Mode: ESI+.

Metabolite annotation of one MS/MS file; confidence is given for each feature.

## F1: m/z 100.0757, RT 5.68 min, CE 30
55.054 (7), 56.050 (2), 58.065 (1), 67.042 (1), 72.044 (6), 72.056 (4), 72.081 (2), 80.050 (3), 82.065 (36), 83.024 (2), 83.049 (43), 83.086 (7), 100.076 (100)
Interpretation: The ion is C5H10NO+. May be an in-source fragment.

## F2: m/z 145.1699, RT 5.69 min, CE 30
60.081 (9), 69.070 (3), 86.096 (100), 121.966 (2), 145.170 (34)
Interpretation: The ion is C8H21N2+. Likely class: Organonitrogen compounds.
Possible structures for C8H21N2 [M]+ (probability): 0.39 C[N+](C)(C)CCCCCN; 0.61 other

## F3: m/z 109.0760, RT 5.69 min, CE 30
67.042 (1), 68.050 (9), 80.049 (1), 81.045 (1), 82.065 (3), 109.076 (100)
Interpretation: The ion is C6H9N2+. May be an in-source fragment.

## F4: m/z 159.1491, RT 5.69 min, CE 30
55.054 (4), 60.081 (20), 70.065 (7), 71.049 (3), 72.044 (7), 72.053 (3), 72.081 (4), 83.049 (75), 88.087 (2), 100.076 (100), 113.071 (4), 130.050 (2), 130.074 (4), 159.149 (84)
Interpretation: The ion is C8H19N2O+.
Possible structures for C8H19N2O [M]+ (probability): 0.07 (5-amino-5-oxopentyl)-trimethylazanium, C[N+](C)(C)CCCCC(N)=O; 0.04 (5-amino-5-oxopentan-2-yl)-trimethylazanium, CC(CCC(N)=O)[N+](C)(C)C; 0.03 CC(CC(N)=O)C[N+](C)(C)C (in silico); 0.86 other

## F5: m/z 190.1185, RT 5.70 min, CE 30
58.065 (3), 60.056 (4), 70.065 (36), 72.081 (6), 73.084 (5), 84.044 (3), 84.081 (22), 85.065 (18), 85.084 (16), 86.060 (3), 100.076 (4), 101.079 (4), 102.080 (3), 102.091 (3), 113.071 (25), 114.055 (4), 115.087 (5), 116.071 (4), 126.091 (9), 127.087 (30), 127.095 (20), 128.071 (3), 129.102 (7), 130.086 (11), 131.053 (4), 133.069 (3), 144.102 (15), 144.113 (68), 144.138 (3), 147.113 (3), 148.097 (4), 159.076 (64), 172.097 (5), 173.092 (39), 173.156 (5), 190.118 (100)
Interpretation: Fragments: 173.092 C7H13N2O3+, 159.076 C6H11N2O3+, 144.113 C6H14N3O+. C7H16N3O3+; most likely C7H15N3O3 as [M+H]+. No structure assigned. Likely class: Carboxylic acids and derivatives.
Possible structures for C7H15N3O3 [M+H]+ (probability): 0.09 2-amino-5-(methylcarbamoylamino)pentanoic acid, CNC(=O)NCCCC(N)C(=O)O; 0.04 5-(carbamoylamino)-2-(methylamino)pentanoic acid, CNC(CCCNC(N)=O)C(=O)O (in silico); 0.87 other

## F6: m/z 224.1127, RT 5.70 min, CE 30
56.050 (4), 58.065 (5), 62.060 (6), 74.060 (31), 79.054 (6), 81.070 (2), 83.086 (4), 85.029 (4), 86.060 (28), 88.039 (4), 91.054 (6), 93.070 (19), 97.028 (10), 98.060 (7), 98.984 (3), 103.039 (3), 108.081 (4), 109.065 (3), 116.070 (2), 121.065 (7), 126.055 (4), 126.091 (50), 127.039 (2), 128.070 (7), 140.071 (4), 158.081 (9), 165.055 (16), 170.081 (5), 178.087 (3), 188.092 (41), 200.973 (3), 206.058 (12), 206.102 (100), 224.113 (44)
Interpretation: C8H18NO6+; most likely C8H17NO6 as [M+H]+. No structure assigned.
Possible structures for C8H17NO6 [M+H]+ (probability): 0.12 O=CC(NCCO)C(O)C(O)C(O)CO (in silico); 0.07 3-(2-hydroxyethylamino)-6-(hydroxymethyl)oxane-2,4,5-triol, OCCNC1C(O)OC(CO)C(O)C1O; 0.04 OCCNCC1OC(O)(CO)C(O)C1O; 0.77 other

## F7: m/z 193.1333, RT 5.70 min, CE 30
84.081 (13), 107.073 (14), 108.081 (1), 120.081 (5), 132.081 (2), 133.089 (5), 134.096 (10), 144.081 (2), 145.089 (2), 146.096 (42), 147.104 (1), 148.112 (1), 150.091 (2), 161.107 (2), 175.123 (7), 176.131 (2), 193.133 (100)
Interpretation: The ion is C11H17N2O+.

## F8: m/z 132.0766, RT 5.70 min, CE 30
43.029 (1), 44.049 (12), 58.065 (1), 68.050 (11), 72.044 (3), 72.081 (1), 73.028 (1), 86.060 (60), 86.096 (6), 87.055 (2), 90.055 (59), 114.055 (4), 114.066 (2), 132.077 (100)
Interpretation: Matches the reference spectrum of Creatine. Formula C4H9N3O2, ion [M+H]+, structure CN(CC(=O)O)C(=N)N. Isomers are not excluded.

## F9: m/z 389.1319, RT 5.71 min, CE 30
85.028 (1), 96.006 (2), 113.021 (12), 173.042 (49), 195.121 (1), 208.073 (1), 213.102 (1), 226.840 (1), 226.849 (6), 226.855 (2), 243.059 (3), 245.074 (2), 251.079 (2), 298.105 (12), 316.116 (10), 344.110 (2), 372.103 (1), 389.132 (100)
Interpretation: Peaks explained: 344.110 C16H19NNaO6+, 316.116 C15H19NNaO5+, 298.105 C15H17NNaO4+, 243.059 C7H12N2NaO6+, 173.042 C5H10NaO5+, 113.021 C3H6NaO3+. C17H22N2NaO7+; most likely C17H22N2O7 as [M+Na]+. No structure assigned.
Possible structures for C17H22N2O7 [M+Na]+ (probability): 0.49 O=C(O)C1Cc2c([nH]c3ccccc23)C(C(O)C(O)C(O)C(O)CO)N1; 0.15 Tryptophan 2-C-mannoside, NC(Cc1c(C2OC(CO)C(O)C(O)C2O)[nH]c2ccccc12)C(=O)O; 0.04 CCC(O)C(O)(O)C(O)(O)C1NC(C(=O)O)Cc2c1[nH]c1ccccc21; 0.32 other

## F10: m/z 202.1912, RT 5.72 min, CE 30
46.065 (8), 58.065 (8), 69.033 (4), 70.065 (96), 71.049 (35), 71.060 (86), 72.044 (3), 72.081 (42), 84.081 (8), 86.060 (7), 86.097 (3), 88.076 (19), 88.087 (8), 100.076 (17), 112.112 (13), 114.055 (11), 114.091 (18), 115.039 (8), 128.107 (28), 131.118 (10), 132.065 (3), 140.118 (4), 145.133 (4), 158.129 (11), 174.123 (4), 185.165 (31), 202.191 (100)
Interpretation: C10H24N3O+; most likely C10H23N3O as [M+H]+. No structure assigned.

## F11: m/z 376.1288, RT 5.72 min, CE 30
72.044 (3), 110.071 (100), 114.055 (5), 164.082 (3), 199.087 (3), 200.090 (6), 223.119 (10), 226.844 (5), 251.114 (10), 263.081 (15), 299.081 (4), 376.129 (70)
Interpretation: Level 4: C21H17N3O4 | [M+H]+.

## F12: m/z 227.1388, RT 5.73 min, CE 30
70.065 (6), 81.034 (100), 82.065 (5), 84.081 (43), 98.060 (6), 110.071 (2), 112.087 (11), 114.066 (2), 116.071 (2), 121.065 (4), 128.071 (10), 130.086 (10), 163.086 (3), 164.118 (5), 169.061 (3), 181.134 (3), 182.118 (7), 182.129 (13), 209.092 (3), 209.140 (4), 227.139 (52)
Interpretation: C11H19N2O3+; most likely C11H18N2O3 as [M+H]+. No structure assigned.
Possible structures for C11H18N2O3 [M+H]+ (probability): 0.13 2-amino-6-(furan-2-ylmethylamino)hexanoic acid, NC(CCCCNCc1ccco1)C(=O)O; 0.12 6-amino-2-(furan-2-ylmethylamino)hexanoic acid, NCCCCC(NCc1ccco1)C(=O)O; 0.75 other

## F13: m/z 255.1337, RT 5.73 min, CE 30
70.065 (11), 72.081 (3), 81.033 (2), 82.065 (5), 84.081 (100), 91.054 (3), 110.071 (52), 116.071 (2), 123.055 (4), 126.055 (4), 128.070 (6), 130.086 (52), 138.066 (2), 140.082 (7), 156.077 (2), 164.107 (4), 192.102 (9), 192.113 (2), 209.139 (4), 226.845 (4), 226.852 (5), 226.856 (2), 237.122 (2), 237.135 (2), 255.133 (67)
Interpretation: C12H19N2O4+; most likely C12H18N2O4 as [M+H]+. No structure assigned.
Possible structures for C12H18N2O4 [M+H]+ (probability): 0.18 Furosine, NC(CCCCNCC(=O)c1ccco1)C(=O)O; 0.82 other

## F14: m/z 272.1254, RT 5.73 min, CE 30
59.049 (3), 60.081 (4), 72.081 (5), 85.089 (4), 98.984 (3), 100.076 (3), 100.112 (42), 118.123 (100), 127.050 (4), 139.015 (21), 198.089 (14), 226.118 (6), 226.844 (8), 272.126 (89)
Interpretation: Peaks explained: 198.089 C8H17KNO2+, 139.015 C5H8KO2+, 118.123 C6H16NO+, 100.112 C6H14N+. Ion C11H23KNO4+; neutral C11H23NO4, RDBE 1; structure open.

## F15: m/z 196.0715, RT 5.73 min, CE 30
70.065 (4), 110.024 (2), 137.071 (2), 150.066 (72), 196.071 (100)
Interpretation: The ion is C8H10N3O3+.

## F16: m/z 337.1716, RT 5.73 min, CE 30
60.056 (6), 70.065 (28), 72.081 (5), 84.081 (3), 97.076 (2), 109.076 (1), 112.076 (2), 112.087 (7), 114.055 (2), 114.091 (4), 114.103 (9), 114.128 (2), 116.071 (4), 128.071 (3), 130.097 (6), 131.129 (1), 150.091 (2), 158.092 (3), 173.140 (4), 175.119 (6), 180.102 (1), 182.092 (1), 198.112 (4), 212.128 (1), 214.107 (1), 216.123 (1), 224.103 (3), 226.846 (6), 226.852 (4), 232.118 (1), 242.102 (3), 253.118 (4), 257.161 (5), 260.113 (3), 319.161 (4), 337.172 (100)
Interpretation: C12H25N4O7+; most likely C12H24N4O7 as [M+H]+. No structure assigned.
Possible structures for C12H24N4O7 [M+H]+ (probability): 0.15 N2-Fructopyranosylarginine, N=C(N)NCCCC(NCC1(O)OCC(O)C(O)C1O)C(=O)O; 0.05 NC(N)=NCCCC(NCC(=O)C(O)C(O)C(O)CO)C(=O)O; 0.04 NC(N)=NCCCC(NC1C(O)OC(CO)C(O)C1O)C(=O)O; 0.03 N=C(N)N(CCCC(N)C(=O)O)CC1(O)OCC(O)C(O)C1O; 0.03 NC(N)=NCCCC(NC(C=O)C(O)C(O)C(O)CO)C(=O)O (in silico); 0.70 other

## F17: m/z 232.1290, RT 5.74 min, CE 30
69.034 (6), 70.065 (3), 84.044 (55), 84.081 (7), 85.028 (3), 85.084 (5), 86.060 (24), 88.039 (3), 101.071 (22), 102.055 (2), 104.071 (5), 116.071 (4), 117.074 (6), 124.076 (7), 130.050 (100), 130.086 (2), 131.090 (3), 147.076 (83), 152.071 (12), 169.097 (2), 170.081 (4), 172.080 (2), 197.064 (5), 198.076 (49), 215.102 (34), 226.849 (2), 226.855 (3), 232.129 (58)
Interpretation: C9H18N3O4+; most likely C9H17N3O4 as [M+H]+. No structure assigned.
Possible structures for C9H17N3O4 [M+H]+ (probability): 0.22 5-amino-2-(4-aminobutanoylamino)-5-oxopentanoic acid, NCCCC(=O)NC(CCC(N)=O)C(=O)O (in silico); 0.78 other

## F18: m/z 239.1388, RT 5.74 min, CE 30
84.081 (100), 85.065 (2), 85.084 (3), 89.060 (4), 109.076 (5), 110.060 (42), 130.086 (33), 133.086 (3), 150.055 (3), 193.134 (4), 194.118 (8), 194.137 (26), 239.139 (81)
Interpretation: Fragment formulas: 194.118 C11H16NO2+, 193.134 C11H17N2O+, 130.086 C6H12NO2+, 110.060 C6H8NO+, 109.076 C6H9N2+, 84.081 C5H10N+. C12H19N2O3+; most likely C12H18N2O3 as [M+H]+. No structure assigned.
Possible structures for C12H18N2O3 [M+H]+ (probability): 0.15 2-amino-6-(2-methyl-4-oxopyridin-1-yl)hexanoic acid, Cc1cc(=O)ccn1CCCCC(N)C(=O)O; 0.03 NC(CCCCNc1ccc(O)cc1)C(=O)O (in silico); 0.82 other
